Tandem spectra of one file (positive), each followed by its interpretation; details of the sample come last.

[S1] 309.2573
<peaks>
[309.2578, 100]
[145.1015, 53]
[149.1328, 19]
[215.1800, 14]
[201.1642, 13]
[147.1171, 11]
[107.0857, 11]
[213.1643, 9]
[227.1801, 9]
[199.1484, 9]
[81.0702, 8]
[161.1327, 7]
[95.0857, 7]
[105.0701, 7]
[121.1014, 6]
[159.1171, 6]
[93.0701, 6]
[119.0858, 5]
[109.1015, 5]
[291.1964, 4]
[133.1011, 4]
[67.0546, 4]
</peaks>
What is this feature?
Ion formula C23H33+; adduct and structure open. May be an in-source fragment. (p = 0.96). Eluted at 5.4 min.
Annotated peaks: 67.0546 C5H7+; 81.0702 C6H9+; 93.0701 C7H9+; 95.0857 C7H11+; 105.0701 C8H9+; 107.0857 C8H11+; 109.1015 C8H13+; 119.0858 C9H11+; 121.1014 C9H13+; 133.1011 C10H13+; 145.1015 C11H13+; 147.1171 C11H15+; 149.1328 C11H17+; 159.1171 C12H15+; 161.1327 C12H17+; 199.1484 C15H19+; 201.1642 C15H21+; 213.1643 C16H21+ loss of C7H12; 215.1800 C16H23+ loss of C7H10; 227.1801 C17H23+ loss of C6H10; 309.2578 C23H33+ (precursor)

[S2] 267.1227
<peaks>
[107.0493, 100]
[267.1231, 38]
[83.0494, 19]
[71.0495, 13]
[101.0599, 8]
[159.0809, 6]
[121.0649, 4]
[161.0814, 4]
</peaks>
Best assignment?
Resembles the [M+H-H2O]+ spectrum of Phomopsolid B (CC=C(C)C(=O)OC1C=CC(=O)OC1C=CC(O)C(C)O, m/z 279.1227); the precursor differs by -C. That gives C14H19O5+. The formula is firmer than the structure. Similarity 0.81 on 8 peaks. Eluted at 5.3 min.
Annotated peaks: 71.0495 C4H7O+; 83.0494 C5H7O+; 101.0599 C5H9O2+; 107.0493 C7H7O+; 121.0649 C8H9O+; 267.1231 C14H19O5+ (precursor)

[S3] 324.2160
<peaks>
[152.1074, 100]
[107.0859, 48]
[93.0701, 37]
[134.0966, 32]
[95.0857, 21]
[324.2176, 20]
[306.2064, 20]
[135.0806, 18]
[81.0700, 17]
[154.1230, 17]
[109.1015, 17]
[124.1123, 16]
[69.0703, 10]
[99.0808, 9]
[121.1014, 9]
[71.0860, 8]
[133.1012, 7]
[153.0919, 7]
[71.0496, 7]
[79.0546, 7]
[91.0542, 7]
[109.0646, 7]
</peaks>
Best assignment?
Tentative composition C18H30NO4+. (p = 0.89). Eluted at 5.2 min.
Annotated peaks: 69.0703 C5H9+; 71.0496 C4H7O+; 71.0860 C5H11+; 79.0546 C6H7+; 81.0700 C6H9+; 91.0542 C7H7+; 93.0701 C7H9+; 95.0857 C7H11+; 99.0808 C6H11O+; 107.0859 C8H11+; 109.0646 C7H9O+; 109.1015 C8H13+; 121.1014 C9H13+; 124.1123 C8H14N+; 133.1012 C10H13+; 134.0966 C9H12N+; 135.0806 C9H11O+; 152.1074 C9H14NO+; 153.0919 C9H13O2+; 154.1230 C9H16NO+; 306.2064 C18H28NO3+ loss of H2O; 324.2176 C18H30NO4+ (precursor)

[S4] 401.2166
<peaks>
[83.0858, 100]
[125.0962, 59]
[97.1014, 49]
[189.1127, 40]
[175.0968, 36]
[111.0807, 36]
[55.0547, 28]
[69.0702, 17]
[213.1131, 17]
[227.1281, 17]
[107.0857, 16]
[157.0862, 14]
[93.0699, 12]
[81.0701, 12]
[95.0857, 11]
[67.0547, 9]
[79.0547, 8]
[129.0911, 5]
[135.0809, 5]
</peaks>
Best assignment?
Tentative composition C20H33O8+. (p = 0.70). Eluted at 5.4 min.
Annotated peaks: 55.0547 C4H7+; 67.0547 C5H7+; 69.0702 C5H9+; 79.0547 C6H7+; 81.0701 C6H9+; 83.0858 C6H11+; 93.0699 C7H9+; 95.0857 C7H11+; 97.1014 C7H13+; 107.0857 C8H11+; 111.0807 C7H11O+; 125.0962 C8H13O+; 129.0911 C7H13O2+; 135.0809 C9H11O+; 157.0862 C8H13O3+; 175.0968 C8H15O4+; 189.1127 C9H17O4+; 213.1131 C11H17O4+; 227.1281 C12H19O4+

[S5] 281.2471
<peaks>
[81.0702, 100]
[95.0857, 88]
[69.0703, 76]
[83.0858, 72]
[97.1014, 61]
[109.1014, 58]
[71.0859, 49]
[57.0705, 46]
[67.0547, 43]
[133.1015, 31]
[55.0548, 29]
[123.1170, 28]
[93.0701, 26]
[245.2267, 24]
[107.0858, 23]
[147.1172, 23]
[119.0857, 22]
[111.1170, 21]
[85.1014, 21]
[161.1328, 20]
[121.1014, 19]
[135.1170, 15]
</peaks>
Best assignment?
Ion formula C18H33O2+; adduct and structure open. Class: Fatty Acyls. (p = 1.00). Eluted at 5.8 min.
Annotated peaks: 55.0548 C4H7+; 57.0705 C4H9+; 67.0547 C5H7+; 69.0703 C5H9+; 71.0859 C5H11+; 81.0702 C6H9+; 83.0858 C6H11+; 85.1014 C6H13+; 93.0701 C7H9+; 95.0857 C7H11+; 97.1014 C7H13+; 107.0858 C8H11+; 109.1014 C8H13+; 111.1170 C8H15+; 119.0857 C9H11+; 121.1014 C9H13+; 123.1170 C9H15+; 133.1015 C10H13+; 135.1170 C10H15+; 147.1172 C11H15+; 245.2267 C18H29+ loss of 2 H2O

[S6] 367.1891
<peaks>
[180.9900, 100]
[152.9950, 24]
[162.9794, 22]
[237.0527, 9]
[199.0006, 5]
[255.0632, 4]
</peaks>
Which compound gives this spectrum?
Ion C16H32O7P+, likely [M+H]+ of C16H31O7P; structure open. Class: Organic phosphonic acids and derivatives. (p = 0.94). Eluted at 5.5 min.
Chance of each structure for C16H31O7P [M+H]+: CCCCOC(=O)CC(C(=O)O)P(=O)(OCCCC)OCCCC (in silico) (7%); CCCCOC(=O)CC(C(=O)OCCCC)P(=O)(OCC)OCC (in silico) (5%); not listed (88%)
Annotated peaks: 152.9950 C3H6O5P+; 162.9794 C4H4O5P+; 180.9900 C4H6O6P+; 199.0006 C4H8O7P+; 237.0527 C8H14O6P+; 255.0632 C8H16O7P+

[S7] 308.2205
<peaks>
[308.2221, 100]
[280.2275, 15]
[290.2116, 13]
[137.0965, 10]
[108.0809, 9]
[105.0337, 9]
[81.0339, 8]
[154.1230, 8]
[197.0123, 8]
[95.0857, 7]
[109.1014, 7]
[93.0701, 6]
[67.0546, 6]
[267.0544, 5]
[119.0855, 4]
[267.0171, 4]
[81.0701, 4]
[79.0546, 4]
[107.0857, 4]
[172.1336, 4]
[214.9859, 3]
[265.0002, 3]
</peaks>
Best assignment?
Ion formula C18H30NO3+; adduct and structure open. (p = 0.94). Eluted at 5.8 min.
Annotated peaks: 67.0546 C5H7+; 79.0546 C6H7+; 81.0339 C5H5O+; 81.0701 C6H9+; 93.0701 C7H9+; 95.0857 C7H11+; 105.0337 C7H5O+; 107.0857 C8H11+; 108.0809 C7H10N+; 109.1014 C8H13+; 119.0855 C9H11+; 137.0965 C9H13O+; 154.1230 C9H16NO+; 172.1336 C9H18NO2+; 280.2275 C17H30NO2+ loss of CO; 290.2116 C18H28NO2+ loss of H2O; 308.2221 C18H30NO3+ (precursor)

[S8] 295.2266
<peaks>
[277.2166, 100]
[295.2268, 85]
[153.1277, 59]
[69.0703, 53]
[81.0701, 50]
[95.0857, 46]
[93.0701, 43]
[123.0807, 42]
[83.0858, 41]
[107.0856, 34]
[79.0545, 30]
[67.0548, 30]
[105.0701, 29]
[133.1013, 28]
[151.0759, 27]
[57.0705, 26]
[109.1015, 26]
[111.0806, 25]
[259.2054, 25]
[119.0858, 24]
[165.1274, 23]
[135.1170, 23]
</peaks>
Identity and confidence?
Ion formula C18H31O3+; adduct and structure open. (p = 1.00). Eluted at 5.7 min.
Annotated peaks: 57.0705 C4H9+; 67.0548 C5H7+; 69.0703 C5H9+; 79.0545 C6H7+; 81.0701 C6H9+; 83.0858 C6H11+; 93.0701 C7H9+; 95.0857 C7H11+; 105.0701 C8H9+; 107.0856 C8H11+; 109.1015 C8H13+; 111.0806 C7H11O+; 119.0858 C9H11+; 123.0807 C8H11O+; 133.1013 C10H13+; 135.1170 C10H15+; 151.0759 C9H11O2+; 153.1277 C10H17O+; 165.1274 C11H17O+; 259.2054 C18H27O+ loss of 2 H2O; 277.2166 C18H29O2+ loss of H2O; 295.2268 C18H31O3+ (precursor)

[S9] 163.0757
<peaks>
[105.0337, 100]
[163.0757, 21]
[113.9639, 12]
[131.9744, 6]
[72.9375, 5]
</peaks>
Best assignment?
Ion formula C10H11O2+; adduct and structure open. (p = 0.92). Eluted at 5.7 min.
Chance of each structure: Benzoylacetone, CC(=O)CC(=O)c1ccccc1 as [M+H]+ (30%); Allyl benzoate, C=CCOC(=O)c1ccccc1 as [M+H]+ (6%); 2-hydroxypropyl benzoate, CC(O)COC(=O)c1ccccc1 as [M+H-H2O]+ (5%); 3-hydroxypropyl benzoate, O=C(OCCCO)c1ccccc1 as [M+H-H2O]+ (3%); not listed (56%)
Annotated peaks: 105.0337 C7H5O+ loss of C3H6O; 163.0757 C10H11O2+ (precursor)

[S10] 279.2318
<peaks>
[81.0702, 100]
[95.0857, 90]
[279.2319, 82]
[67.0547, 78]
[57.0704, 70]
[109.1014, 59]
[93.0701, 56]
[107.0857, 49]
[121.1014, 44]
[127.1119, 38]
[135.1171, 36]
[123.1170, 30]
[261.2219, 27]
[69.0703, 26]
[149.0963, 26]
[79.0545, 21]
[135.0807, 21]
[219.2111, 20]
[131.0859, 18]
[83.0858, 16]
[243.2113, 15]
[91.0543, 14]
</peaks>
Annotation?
Ion formula C18H31O2+; adduct and structure open. Class: Fatty Acyls. (p = 1.00). Eluted at 5.6 min.
Annotated peaks: 57.0704 C4H9+; 67.0547 C5H7+; 69.0703 C5H9+; 79.0545 C6H7+; 81.0702 C6H9+; 83.0858 C6H11+; 91.0543 C7H7+; 93.0701 C7H9+; 95.0857 C7H11+; 107.0857 C8H11+; 109.1014 C8H13+; 121.1014 C9H13+; 123.1170 C9H15+; 127.1119 C8H15O+; 131.0859 C10H11+; 135.0807 C9H11O+; 135.1171 C10H15+; 149.0963 C10H13O+; 219.2111 C16H27+ loss of C2H4O2; 243.2113 C18H27+ loss of 2 H2O; 261.2219 C18H29O+ loss of H2O; 279.2319 C18H31O2+ (precursor)

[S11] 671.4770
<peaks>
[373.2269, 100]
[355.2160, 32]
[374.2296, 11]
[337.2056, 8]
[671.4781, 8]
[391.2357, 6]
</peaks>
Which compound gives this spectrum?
Unassigned. Eluted at 5.9 min.

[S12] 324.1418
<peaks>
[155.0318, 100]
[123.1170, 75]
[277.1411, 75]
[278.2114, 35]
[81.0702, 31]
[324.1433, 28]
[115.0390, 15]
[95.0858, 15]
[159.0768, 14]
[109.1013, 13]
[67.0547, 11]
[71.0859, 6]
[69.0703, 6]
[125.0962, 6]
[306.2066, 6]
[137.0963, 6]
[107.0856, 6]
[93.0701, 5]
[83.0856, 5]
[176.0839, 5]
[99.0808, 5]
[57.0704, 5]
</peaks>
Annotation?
Ion C14H23NNaO6+, likely [M+Na]+ of C14H23NO6; structure open. (p = 0.91). Eluted at 5.6 min.
Annotated peaks: 57.0704 C4H9+; 67.0547 C5H7+; 69.0703 C5H9+; 71.0859 C5H11+; 81.0702 C6H9+; 83.0856 C6H11+; 93.0701 C7H9+; 95.0858 C7H11+; 99.0808 C6H11O+; 107.0856 C8H11+; 109.1013 C8H13+; 115.0390 C5H7O3+; 123.1170 C9H15+; 125.0962 C8H13O+; 137.0963 C9H13O+; 155.0318 C5H8NaO4+; 324.1433 C14H23NNaO6+ (precursor)

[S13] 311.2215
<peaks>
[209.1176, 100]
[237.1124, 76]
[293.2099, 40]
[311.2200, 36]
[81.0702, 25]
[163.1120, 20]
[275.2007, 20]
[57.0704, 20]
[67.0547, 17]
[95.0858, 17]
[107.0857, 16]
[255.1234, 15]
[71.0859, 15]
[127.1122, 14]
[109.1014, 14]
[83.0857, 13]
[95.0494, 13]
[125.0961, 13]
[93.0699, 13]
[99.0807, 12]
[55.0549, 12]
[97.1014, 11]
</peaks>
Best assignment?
Ion formula C18H31O4+; adduct and structure open. (p = 0.99). Eluted at 5.2 min.
Annotated peaks: 55.0549 C4H7+; 57.0704 C4H9+; 67.0547 C5H7+; 71.0859 C5H11+; 81.0702 C6H9+; 83.0857 C6H11+; 93.0699 C7H9+; 95.0494 C6H7O+; 95.0858 C7H11+; 97.1014 C7H13+; 99.0807 C6H11O+; 107.0857 C8H11+; 109.1014 C8H13+; 125.0961 C8H13O+; 127.1122 C8H15O+; 163.1120 C11H15O+; 209.1176 C12H17O3+; 275.2007 C18H27O2+ loss of 2 H2O; 311.2200 C18H31O4+ (precursor)

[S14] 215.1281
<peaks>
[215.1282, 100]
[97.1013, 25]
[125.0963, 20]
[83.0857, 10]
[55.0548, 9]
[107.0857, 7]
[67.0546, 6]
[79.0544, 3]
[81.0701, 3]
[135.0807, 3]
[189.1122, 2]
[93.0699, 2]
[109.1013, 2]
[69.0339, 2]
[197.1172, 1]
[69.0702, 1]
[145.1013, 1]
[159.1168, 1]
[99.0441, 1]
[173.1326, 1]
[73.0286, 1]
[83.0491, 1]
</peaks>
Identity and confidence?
Ion formula C11H19O4+; adduct and structure open. (p = 1.00). Eluted at 5.4 min.
Annotated peaks: 55.0548 C4H7+; 67.0546 C5H7+; 69.0339 C4H5O+; 69.0702 C5H9+; 73.0286 C3H5O2+; 79.0544 C6H7+; 81.0701 C6H9+; 83.0491 C5H7O+; 83.0857 C6H11+; 93.0699 C7H9+; 97.1013 C7H13+; 99.0441 C5H7O2+; 107.0857 C8H11+; 109.1013 C8H13+; 125.0963 C8H13O+ loss of C3H6O3; 135.0807 C9H11O+ loss of C2H8O3; 189.1122 C9H17O4+ loss of C2H2; 197.1172 C11H17O3+ loss of H2O; 215.1282 C11H19O4+ (precursor)

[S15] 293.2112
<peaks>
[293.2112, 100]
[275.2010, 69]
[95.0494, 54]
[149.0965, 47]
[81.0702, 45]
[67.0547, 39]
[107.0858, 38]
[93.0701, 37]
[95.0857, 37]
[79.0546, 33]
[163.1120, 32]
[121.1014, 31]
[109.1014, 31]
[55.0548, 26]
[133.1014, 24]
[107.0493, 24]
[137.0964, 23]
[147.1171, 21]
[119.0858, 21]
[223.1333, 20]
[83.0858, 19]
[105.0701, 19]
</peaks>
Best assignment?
Ion formula C18H29O3+; adduct and structure open. (p = 1.00) May be an in-source fragment of S13. Eluted at 5.2 min.
Annotated peaks: 55.0548 C4H7+; 67.0547 C5H7+; 79.0546 C6H7+; 81.0702 C6H9+; 83.0858 C6H11+; 93.0701 C7H9+; 95.0494 C6H7O+; 95.0857 C7H11+; 105.0701 C8H9+; 107.0493 C7H7O+; 107.0858 C8H11+; 109.1014 C8H13+; 119.0858 C9H11+; 121.1014 C9H13+; 133.1014 C10H13+; 137.0964 C9H13O+; 147.1171 C11H15+; 149.0965 C10H13O+; 163.1120 C11H15O+; 223.1333 C13H19O3+ loss of C5H10; 275.2010 C18H27O2+ loss of H2O; 293.2112 C18H29O3+ (precursor)

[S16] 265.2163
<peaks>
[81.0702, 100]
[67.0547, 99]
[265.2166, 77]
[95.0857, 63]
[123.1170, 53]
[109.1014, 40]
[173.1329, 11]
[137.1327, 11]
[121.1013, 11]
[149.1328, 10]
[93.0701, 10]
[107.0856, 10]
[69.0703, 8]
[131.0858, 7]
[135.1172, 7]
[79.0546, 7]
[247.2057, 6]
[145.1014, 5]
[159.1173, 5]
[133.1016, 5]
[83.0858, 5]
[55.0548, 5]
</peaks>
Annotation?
Ion formula C17H29O2+; adduct and structure open. (p = 1.00). Eluted at 5.3 min.
Annotated peaks: 55.0548 C4H7+; 67.0547 C5H7+; 69.0703 C5H9+; 79.0546 C6H7+; 81.0702 C6H9+; 83.0858 C6H11+; 93.0701 C7H9+; 95.0857 C7H11+; 107.0856 C8H11+; 109.1014 C8H13+; 121.1013 C9H13+; 123.1170 C9H15+; 131.0858 C10H11+; 133.1016 C10H13+; 135.1172 C10H15+; 137.1327 C10H17+; 145.1014 C11H13+; 149.1328 C11H17+; 247.2057 C17H27O+ loss of H2O; 265.2166 C17H29O2+ (precursor)

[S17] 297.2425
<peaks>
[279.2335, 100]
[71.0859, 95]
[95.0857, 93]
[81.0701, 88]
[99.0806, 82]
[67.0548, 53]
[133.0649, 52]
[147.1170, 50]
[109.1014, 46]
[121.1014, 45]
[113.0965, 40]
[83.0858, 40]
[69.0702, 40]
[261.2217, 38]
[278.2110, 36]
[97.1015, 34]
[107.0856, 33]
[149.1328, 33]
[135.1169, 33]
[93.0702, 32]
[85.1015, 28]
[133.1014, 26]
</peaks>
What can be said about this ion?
Ion formula C18H33O3+; adduct and structure open. (p = 1.00). Eluted at 5.5 min.
Annotated peaks: 67.0548 C5H7+; 69.0702 C5H9+; 71.0859 C5H11+; 81.0701 C6H9+; 83.0858 C6H11+; 85.1015 C6H13+; 93.0702 C7H9+; 95.0857 C7H11+; 97.1015 C7H13+; 99.0806 C6H11O+; 107.0856 C8H11+; 109.1014 C8H13+; 113.0965 C7H13O+; 121.1014 C9H13+; 133.0649 C9H9O+; 133.1014 C10H13+; 135.1169 C10H15+; 147.1170 C11H15+; 149.1328 C11H17+; 261.2217 C18H29O+ loss of 2 H2O; 279.2335 C18H31O2+ loss of H2O

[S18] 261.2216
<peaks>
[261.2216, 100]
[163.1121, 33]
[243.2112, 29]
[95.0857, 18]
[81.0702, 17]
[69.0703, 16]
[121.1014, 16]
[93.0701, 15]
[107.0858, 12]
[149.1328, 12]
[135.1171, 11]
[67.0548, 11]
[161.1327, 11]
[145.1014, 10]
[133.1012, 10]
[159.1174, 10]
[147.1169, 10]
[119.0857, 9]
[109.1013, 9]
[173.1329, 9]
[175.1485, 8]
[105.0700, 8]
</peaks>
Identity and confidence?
Ion formula C18H29O+; adduct and structure open. (p = 1.00). Eluted at 5.2 min.
Annotated peaks: 67.0548 C5H7+; 69.0703 C5H9+; 81.0702 C6H9+; 93.0701 C7H9+; 95.0857 C7H11+; 105.0700 C8H9+; 107.0858 C8H11+; 109.1013 C8H13+; 119.0857 C9H11+; 121.1014 C9H13+; 133.1012 C10H13+; 135.1171 C10H15+; 145.1014 C11H13+; 147.1169 C11H15+; 149.1328 C11H17+; 159.1174 C12H15+; 161.1327 C12H17+; 163.1121 C11H15O+ loss of C7H14; 173.1329 C13H17+ loss of C5H12O; 175.1485 C13H19+ loss of C5H10O; 243.2112 C18H27+ loss of H2O; 261.2216 C18H29O+ (precursor)

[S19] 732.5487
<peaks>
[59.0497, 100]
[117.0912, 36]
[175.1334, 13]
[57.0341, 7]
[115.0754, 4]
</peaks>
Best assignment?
PPG (12), CC(O)COC(C)COC(C)COC(C)COC(C)COC(C)COC(C)COC(C)COC(C)COC(C)COC(C)COC(C)CO; C36H74O13, [M+NH4]+. No standard was run. Class: Organooxygen compounds. (p = 0.95). Eluted at 5.9 min.
Chance of each structure for C36H74O13 [M+NH4]+: PPG (12), CC(O)COC(C)COC(C)COC(C)COC(C)COC(C)COC(C)COC(C)COC(C)COC(C)COC(C)COC(C)CO (95%); not listed (5%)
Annotated peaks: 57.0341 C3H5O+; 59.0497 C3H7O+; 115.0754 C6H11O2+; 117.0912 C6H13O2+; 175.1334 C9H19O3+

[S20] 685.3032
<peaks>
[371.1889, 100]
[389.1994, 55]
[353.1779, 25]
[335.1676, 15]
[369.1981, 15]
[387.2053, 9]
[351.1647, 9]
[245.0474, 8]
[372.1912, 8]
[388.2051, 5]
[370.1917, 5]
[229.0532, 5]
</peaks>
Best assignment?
Not annotated. Eluted at 5.8 min.

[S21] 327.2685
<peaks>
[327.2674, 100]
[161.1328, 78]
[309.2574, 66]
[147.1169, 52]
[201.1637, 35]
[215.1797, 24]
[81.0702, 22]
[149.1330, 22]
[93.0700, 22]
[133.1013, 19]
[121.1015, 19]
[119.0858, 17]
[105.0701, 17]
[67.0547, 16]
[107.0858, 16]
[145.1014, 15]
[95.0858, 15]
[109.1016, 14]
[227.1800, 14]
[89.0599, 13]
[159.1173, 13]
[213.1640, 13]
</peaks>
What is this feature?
Ion formula C23H35O+; adduct and structure open. Class: Steroids and steroid derivatives. (p = 1.00). Eluted at 5.2 min.
Chance of each structure for C23H34O [M+H]+: C=C1C=CCC23CCC4C(CCC5CC(O)CCC54C)C2CCC13 (7%); C#CC(C)C1CCC2C3CC=C4CC(O)CCC4(C)C3CCC12C (6%); CC1CC(O)CC2CCC3=C4CCC5CCCCC5C4=CCC3C12 (3%); not listed (84%)
Annotated peaks: 67.0547 C5H7+; 81.0702 C6H9+; 93.0700 C7H9+; 95.0858 C7H11+; 105.0701 C8H9+; 107.0858 C8H11+; 109.1016 C8H13+; 119.0858 C9H11+; 121.1015 C9H13+; 133.1013 C10H13+; 145.1014 C11H13+; 147.1169 C11H15+; 149.1330 C11H17+; 159.1173 C12H15+; 161.1328 C12H17+; 201.1637 C15H21+; 213.1640 C16H21+; 215.1797 C16H23+; 227.1800 C17H23+; 309.2574 C23H33+ loss of H2O; 327.2674 C23H35O+ (precursor)

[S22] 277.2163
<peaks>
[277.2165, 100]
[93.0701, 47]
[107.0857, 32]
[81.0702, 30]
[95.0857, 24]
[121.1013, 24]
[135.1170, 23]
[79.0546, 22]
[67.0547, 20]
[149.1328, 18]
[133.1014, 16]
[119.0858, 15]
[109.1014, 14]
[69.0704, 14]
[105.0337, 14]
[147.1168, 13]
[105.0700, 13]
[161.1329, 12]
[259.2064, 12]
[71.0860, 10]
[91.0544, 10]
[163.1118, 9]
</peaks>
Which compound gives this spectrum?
Ion formula C18H29O2+; adduct and structure open. (p = 1.00). Eluted at 5.7 min.
Annotated peaks: 67.0547 C5H7+; 69.0704 C5H9+; 71.0860 C5H11+; 79.0546 C6H7+; 81.0702 C6H9+; 91.0544 C7H7+; 93.0701 C7H9+; 95.0857 C7H11+; 105.0337 C7H5O+; 105.0700 C8H9+; 107.0857 C8H11+; 109.1014 C8H13+; 119.0858 C9H11+; 121.1013 C9H13+; 133.1014 C10H13+; 135.1170 C10H15+; 147.1168 C11H15+; 149.1328 C11H17+; 161.1329 C12H17+; 163.1118 C11H15O+; 259.2064 C18H27O+ loss of H2O; 277.2165 C18H29O2+ (precursor)

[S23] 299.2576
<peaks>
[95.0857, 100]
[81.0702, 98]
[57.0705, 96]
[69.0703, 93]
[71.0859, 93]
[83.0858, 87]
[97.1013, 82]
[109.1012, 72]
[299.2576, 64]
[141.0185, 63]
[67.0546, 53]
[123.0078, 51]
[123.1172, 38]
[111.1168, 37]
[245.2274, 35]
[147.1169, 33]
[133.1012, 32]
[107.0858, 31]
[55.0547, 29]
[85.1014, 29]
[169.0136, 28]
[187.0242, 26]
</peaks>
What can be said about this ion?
Ion formula C18H35O3+; adduct and structure open. (p = 1.00). Eluted at 5.8 min.
Annotated peaks: 55.0547 C4H7+; 57.0705 C4H9+; 67.0546 C5H7+; 69.0703 C5H9+; 71.0859 C5H11+; 81.0702 C6H9+; 83.0858 C6H11+; 85.1014 C6H13+; 95.0857 C7H11+; 97.1013 C7H13+; 107.0858 C8H11+; 109.1012 C8H13+; 111.1168 C8H15+; 123.1172 C9H15+; 133.1012 C10H13+; 147.1169 C11H15+; 245.2274 C18H29+ loss of 3 H2O; 299.2576 C18H35O3+ (precursor)

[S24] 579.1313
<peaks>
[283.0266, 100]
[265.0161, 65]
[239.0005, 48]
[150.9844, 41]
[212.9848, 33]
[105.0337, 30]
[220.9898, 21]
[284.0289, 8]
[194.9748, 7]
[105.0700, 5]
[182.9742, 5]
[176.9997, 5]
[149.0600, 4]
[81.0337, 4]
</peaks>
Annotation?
Unassigned. Eluted at 5.8 min.

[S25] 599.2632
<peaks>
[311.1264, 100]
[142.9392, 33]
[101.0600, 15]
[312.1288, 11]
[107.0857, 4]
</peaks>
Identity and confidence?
No annotation. Eluted at 5.7 min.

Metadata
Source: Homo sapiens
Mass spectrometer: Q Exactive
Sample metadata: material: feces; extract: 100% water; swab type: S3; method: C18 RP-UHPLC Q Exactive positive
Study: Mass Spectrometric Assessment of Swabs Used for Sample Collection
Tags: Swab, metabolomics, GNPS, feces
